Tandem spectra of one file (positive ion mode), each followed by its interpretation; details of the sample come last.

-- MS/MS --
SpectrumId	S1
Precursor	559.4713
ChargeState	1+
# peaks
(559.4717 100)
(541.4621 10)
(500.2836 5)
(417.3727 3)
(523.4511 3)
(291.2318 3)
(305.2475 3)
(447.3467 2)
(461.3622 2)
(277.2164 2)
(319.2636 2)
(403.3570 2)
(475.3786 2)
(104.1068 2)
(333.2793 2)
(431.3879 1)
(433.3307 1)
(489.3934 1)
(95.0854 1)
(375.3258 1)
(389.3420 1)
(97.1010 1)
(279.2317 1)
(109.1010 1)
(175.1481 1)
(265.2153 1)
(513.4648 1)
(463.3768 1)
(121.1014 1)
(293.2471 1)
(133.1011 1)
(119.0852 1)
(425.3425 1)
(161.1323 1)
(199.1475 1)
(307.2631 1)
The ion is C36H63O4+. RT = 8.6 min.
Annotated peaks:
  559.4717 C36H63O4+ precursor
  541.4621 C36H61O3+
  523.4511 C36H59O2+
  513.4648 C35H61O2+
  489.3934 C31H53O4+
  475.3786 C30H51O4+
  463.3768 C29H51O4+
  461.3622 C29H49O4+
  447.3467 C28H47O4+
  433.3307 C27H45O4+
  431.3879 C29H51O2+
  417.3727 C28H49O2+
  403.3570 C27H47O2+
  389.3420 C26H45O2+
  375.3258 C25H43O2+
  333.2793 C22H37O2+
  319.2636 C21H35O2+
  307.2631 C20H35O2+
  305.2475 C20H33O2+
  293.2471 C19H33O2+
  291.2318 C19H31O2+
  279.2317 C18H31O2+
  277.2164 C18H29O2+
  265.2153 C17H29O2+
  199.1475 C15H19+
  175.1481 C13H19+
  161.1323 C12H17+
  133.1011 C10H13+
  121.1014 C9H13+
  119.0852 C9H11+
  109.1010 C8H13+
  97.1010 C7H13+
  95.0854 C7H11+

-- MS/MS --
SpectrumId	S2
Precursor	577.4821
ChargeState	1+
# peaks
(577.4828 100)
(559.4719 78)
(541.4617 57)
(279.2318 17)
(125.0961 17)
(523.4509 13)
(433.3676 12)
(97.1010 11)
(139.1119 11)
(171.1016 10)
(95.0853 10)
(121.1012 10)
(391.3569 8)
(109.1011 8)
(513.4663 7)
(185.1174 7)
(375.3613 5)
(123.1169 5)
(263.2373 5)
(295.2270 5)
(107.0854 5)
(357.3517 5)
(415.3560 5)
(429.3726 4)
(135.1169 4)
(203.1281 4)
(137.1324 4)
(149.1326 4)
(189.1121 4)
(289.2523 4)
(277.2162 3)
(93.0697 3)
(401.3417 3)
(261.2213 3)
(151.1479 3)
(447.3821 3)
The ion is C36H65O5+. RT = 8.7 min.
Annotated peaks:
  577.4828 C36H65O5+ precursor
  559.4719 C36H63O4+
  541.4617 C36H61O3+
  523.4509 C36H59O2+
  513.4663 C35H61O2+
  433.3676 C28H49O3+
  429.3726 C29H49O2+
  415.3560 C28H47O2+
  401.3417 C27H45O2+
  391.3569 C26H47O2+
  375.3613 C26H47O+
  357.3517 C26H45+
  295.2270 C18H31O3+
  289.2523 C20H33O+
  279.2318 C18H31O2+
  277.2162 C18H29O2+
  263.2373 C18H31O+
  261.2213 C18H29O+
  203.1281 C10H19O4+
  189.1121 C9H17O4+
  185.1174 C10H17O3+
  171.1016 C9H15O3+
  149.1326 C11H17+
  139.1119 C9H15O+
  137.1324 C10H17+
  135.1169 C10H15+
  125.0961 C8H13O+
  123.1169 C9H15+
  121.1012 C9H13+
  109.1011 C8H13+
  107.0854 C8H11+
  97.1010 C7H13+
  95.0853 C7H11+
  93.0697 C7H9+

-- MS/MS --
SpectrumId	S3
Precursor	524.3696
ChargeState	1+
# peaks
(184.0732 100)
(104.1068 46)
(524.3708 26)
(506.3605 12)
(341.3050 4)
Lipid: LPC 18:0 (C26H54NO7P, [M+H]+). The spectrum gives chain length, not branching or attachment site. RT = 9.2 min.
Annotated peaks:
  524.3708 C26H55NO7P+ precursor
  506.3605 C26H53NO6P+
  184.0732 C5H15NO4P+
  104.1068 C5H14NO+

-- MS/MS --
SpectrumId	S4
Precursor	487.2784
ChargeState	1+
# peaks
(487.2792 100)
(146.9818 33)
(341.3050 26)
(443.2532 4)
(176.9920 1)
Likely formula C23H45O7P ([M+Na]+, ion C23H45NaO7P+). RT = 9.3 min.
Annotated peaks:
  487.2792 C23H45NaO7P+ precursor
  443.2532 C21H41NaO6P+
  341.3050 C21H41O3+
  146.9818 C2H5NaO4P+
Structure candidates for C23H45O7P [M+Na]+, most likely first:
  CCCCCCCCCCCCCCCCCC(=O)OCC(O)COP1(=O)OCCO1 (in silico) 0.19
  none of these 0.81

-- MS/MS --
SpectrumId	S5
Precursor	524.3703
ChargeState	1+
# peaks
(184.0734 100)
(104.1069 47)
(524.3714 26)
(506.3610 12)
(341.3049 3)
Fragments are those of a lysophosphatidylcholine. Mass fits LPC 18:0, C26H54NO7P, as [M+H]+. RT = 9.4 min.
Annotated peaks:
  524.3714 C26H55NO7P+ precursor
  506.3610 C26H53NO6P+
  184.0734 C5H15NO4P+
  104.1069 C5H14NO+

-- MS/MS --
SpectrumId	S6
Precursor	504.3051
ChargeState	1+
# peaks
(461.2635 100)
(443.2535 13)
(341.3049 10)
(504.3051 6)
LPE 18:0, C23H48NO7P, [M+Na]+ (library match). RT = 9.5 min.
Annotated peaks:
  504.3051 C23H48NNaO7P+ precursor
  461.2635 C21H43NaO7P+
  443.2535 C21H41NaO6P+
  341.3049 C21H41O3+

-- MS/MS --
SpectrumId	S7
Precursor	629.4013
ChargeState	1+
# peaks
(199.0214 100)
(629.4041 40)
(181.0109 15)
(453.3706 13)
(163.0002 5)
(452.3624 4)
Likely formula C35H58O8 ([M+Na]+, ion C35H58NaO8+). RT = 9.9 min.
Annotated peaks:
  629.4041 C35H58NaO8+ precursor
  453.3706 C29H50NaO2+
  199.0214 C6H8NaO6+
  181.0109 C6H6NaO5+
  163.0002 C6H4NaO4+
Structure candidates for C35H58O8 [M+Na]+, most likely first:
  Cc1c(C)c2c(c(C)c1OC1OC(C(=O)O)C(O)C(O)C1O)CCC(C)(CCCC(C)CCCC(C)CCCC(C)C)O2 (in silico) 0.14
  none of these 0.86

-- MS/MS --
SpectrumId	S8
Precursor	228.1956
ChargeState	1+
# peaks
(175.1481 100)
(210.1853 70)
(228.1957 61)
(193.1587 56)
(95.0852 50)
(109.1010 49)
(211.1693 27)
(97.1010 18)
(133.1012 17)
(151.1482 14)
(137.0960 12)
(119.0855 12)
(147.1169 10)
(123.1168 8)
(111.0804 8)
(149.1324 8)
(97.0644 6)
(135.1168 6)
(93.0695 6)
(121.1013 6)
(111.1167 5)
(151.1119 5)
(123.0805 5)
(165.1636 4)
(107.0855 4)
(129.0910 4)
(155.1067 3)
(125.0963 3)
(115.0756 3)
The ion is C13H26NO2+. Likely class: Fatty Acyls. RT = 9.9 min.
Annotated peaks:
  228.1957 C13H26NO2+ precursor
  211.1693 C13H23O2+
  210.1853 C13H24NO+
  193.1587 C13H21O+
  175.1481 C13H19+
  165.1636 C12H21+
  151.1482 C11H19+
  151.1119 C10H15O+
  149.1324 C11H17+
  147.1169 C11H15+
  135.1168 C10H15+
  133.1012 C10H13+
  123.1168 C9H15+
  123.0805 C8H11O+
  121.1013 C9H13+
  119.0855 C9H11+
  111.1167 C8H15+
  111.0804 C7H11O+
  109.1010 C8H13+
  97.1010 C7H13+
  97.0644 C6H9O+
  95.0852 C7H11+
  93.0695 C7H9+

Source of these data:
Sample origin: Homo sapiens
Mass spectrometer: LTQ Velos ETD
Material: blood plasma
Method: LC-MS/MS lipidomics positive mode
Clinical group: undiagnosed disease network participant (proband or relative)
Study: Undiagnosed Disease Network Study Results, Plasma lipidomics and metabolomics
